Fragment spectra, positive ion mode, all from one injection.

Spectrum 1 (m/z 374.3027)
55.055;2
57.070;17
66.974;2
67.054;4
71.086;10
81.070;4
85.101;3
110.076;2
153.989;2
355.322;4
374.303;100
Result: Ion formula C22H41NNaO2+; adduct and structure open. Another ion of the same compound would help confirm this. Estimated probability 0.97. tR 919 s.
Fragment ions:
55.055: C4H7+
57.070: C4H9+
67.054: C5H7+
71.086: C5H11+
81.070: C6H9+
85.101: C6H13+
374.303: precursor

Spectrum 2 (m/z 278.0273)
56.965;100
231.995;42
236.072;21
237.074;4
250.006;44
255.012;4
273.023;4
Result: Not annotated. tR 324 s.

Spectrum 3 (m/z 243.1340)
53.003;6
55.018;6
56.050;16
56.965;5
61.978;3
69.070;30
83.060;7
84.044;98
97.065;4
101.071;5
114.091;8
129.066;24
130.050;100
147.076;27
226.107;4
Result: C11H19N2O4+; most likely C11H18N2O4 as [M+H]+. No structure assigned. Class: Carboxylic acids and derivatives. Estimated probability 0.73. tR 317 s.
Fragment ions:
53.003: C3HO+
55.018: C3H3O+
56.050: C3H6N+
69.070: C5H9+
83.060: C4H7N2+
84.044: C4H6NO+
97.065: C6H9O+
101.071: C4H9N2O+
114.091: C6H12NO+
129.066: C5H9N2O2+
130.050: C5H8NO3+
147.076: C5H11N2O3+

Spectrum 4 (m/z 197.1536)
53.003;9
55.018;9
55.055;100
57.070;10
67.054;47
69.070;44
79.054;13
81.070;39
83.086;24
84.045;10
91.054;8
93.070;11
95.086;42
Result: Ion formula C12H21O2+; adduct and structure open. Estimated probability 1.00. tR 920 s.
Fragment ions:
53.003: C3HO+
55.018: C3H3O+
55.055: C4H7+
57.070: C4H9+
67.054: C5H7+
69.070: C5H9+
79.054: C6H7+
81.070: C6H9+
83.086: C6H11+
91.054: C7H7+
93.070: C7H9+
95.086: C7H11+

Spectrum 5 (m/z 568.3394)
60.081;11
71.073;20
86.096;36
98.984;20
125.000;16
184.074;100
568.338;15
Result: Ion formula C30H51NO7P+; adduct and structure open. Class: Glycerophospholipids. Estimated probability 1.00. tR 750 s.
Fragment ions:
60.081: C3H10N+
86.096: C5H12N+
98.984: H4O4P+
125.000: C2H6O4P+
184.074: C5H15NO4P+
568.338: precursor

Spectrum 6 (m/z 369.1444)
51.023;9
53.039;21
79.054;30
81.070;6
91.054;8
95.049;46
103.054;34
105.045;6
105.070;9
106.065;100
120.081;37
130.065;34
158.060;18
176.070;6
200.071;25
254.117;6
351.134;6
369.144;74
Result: C20H21N2O5+ fits the precursor and fragments; [M+H]+ of C20H20N2O5. Structure not assigned. tR 482 s.
Fragment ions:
51.023: C4H3+
53.039: C4H5+
79.054: C6H7+
81.070: C6H9+
91.054: C7H7+
95.049: C6H7O+
103.054: C8H7+
105.045: C6H5N2+
105.070: C8H9+
106.065: C7H8N+
120.081: C8H10N+
130.065: C9H8N+
158.060: C10H8NO+
176.070: C10H10NO2+
200.071: C12H10NO2+
254.117: C16H16NO2+
351.134: C20H19N2O4+
369.144: precursor

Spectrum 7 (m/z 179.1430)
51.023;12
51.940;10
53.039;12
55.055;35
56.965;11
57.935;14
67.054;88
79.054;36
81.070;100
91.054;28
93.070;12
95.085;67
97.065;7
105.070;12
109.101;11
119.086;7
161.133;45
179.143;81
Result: Ion formula C12H19O+; adduct and structure open. Estimated probability 1.00. tR 919 s.
Fragment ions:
51.023: C4H3+
53.039: C4H5+
55.055: C4H7+
67.054: C5H7+
79.054: C6H7+
81.070: C6H9+
91.054: C7H7+
93.070: C7H9+
95.085: C7H11+
97.065: C6H9O+
105.070: C8H9+
109.101: C8H13+
119.086: C9H11+
161.133: C12H17+
179.143: precursor

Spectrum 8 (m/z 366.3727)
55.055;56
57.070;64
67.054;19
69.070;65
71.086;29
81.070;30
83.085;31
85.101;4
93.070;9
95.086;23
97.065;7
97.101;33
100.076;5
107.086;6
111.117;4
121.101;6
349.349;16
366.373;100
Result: Ion formula C24H48NO+; adduct and structure open. Class: Fatty Acyls. Estimated probability 1.00. tR 780 s.
Fragment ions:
55.055: C4H7+
57.070: C4H9+
67.054: C5H7+
69.070: C5H9+
71.086: C5H11+
81.070: C6H9+
83.085: C6H11+
85.101: C6H13+
93.070: C7H9+
95.086: C7H11+
97.065: C6H9O+
97.101: C7H13+
100.076: C5H10NO+
107.086: C8H11+
111.117: C8H15+
121.101: C9H13+
366.373: precursor

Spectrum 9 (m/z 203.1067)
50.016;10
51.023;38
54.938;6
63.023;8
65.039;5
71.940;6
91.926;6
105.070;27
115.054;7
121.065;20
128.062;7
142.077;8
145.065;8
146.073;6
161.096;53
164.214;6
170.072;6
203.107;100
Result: Ion formula C13H15O2+; adduct and structure open. Estimated probability 1.00. tR 771 s.
Fragment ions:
50.016: C4H2+•
51.023: C4H3+
63.023: C5H3+
65.039: C5H5+
105.070: C8H9+
115.054: C9H7+
121.065: C8H9O+
128.062: C10H8+•
142.077: C11H10+•
145.065: C10H9O+
146.073: C10H10O+•
161.096: C11H13O+
170.072: C12H10O+•
203.107: precursor

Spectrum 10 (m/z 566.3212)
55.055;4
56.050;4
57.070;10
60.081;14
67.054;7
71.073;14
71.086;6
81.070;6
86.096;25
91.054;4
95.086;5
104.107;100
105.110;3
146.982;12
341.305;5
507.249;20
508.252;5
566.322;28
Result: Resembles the [M+Na]+ spectrum of LPC 14:0 (m/z 490.2904); the precursor differs by +C6H4. 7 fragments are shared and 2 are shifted. Likely C28H50NO7P, observed as [M+Na]+. The scaffold is a hypothesis. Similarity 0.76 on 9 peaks. tR 768 s.
Fragment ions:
57.070: C4H9+
60.081: C3H10N+
71.086: C5H11+
81.070: C6H9+
86.096: C5H12N+
95.086: C7H11+
104.107: C5H14NO+
146.982: C2H5NaO4P+
507.249: C25H41NaO7P+
566.322: precursor

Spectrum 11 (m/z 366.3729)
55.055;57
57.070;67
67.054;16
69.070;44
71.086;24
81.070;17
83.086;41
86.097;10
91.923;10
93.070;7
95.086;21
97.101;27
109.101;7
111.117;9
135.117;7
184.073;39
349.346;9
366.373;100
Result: Level 4: C24H47NO | [M+H]+. tR 803 s.
Fragment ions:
55.055: C4H7+
57.070: C4H9+
67.054: C5H7+
69.070: C5H9+
71.086: C5H11+
81.070: C6H9+
83.086: C6H11+
86.097: C5H12N+
93.070: C7H9+
95.086: C7H11+
97.101: C7H13+
109.101: C8H13+
111.117: C8H15+
135.117: C10H15+
349.346: C24H45O+
366.373: precursor

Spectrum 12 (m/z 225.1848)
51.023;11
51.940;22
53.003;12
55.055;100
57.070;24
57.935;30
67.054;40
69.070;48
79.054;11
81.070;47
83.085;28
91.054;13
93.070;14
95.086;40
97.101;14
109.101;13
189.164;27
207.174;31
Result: Ion formula C14H25O2+; adduct and structure open. Estimated probability 1.00. tR 919 s.
Fragment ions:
51.023: C4H3+
53.003: C3HO+
55.055: C4H7+
57.070: C4H9+
67.054: C5H7+
69.070: C5H9+
79.054: C6H7+
81.070: C6H9+
83.085: C6H11+
91.054: C7H7+
93.070: C7H9+
95.086: C7H11+
97.101: C7H13+
109.101: C8H13+
189.164: C14H21+
207.174: C14H23O+

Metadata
Species: Homo sapiens
Acquired on: Q Exactive
Study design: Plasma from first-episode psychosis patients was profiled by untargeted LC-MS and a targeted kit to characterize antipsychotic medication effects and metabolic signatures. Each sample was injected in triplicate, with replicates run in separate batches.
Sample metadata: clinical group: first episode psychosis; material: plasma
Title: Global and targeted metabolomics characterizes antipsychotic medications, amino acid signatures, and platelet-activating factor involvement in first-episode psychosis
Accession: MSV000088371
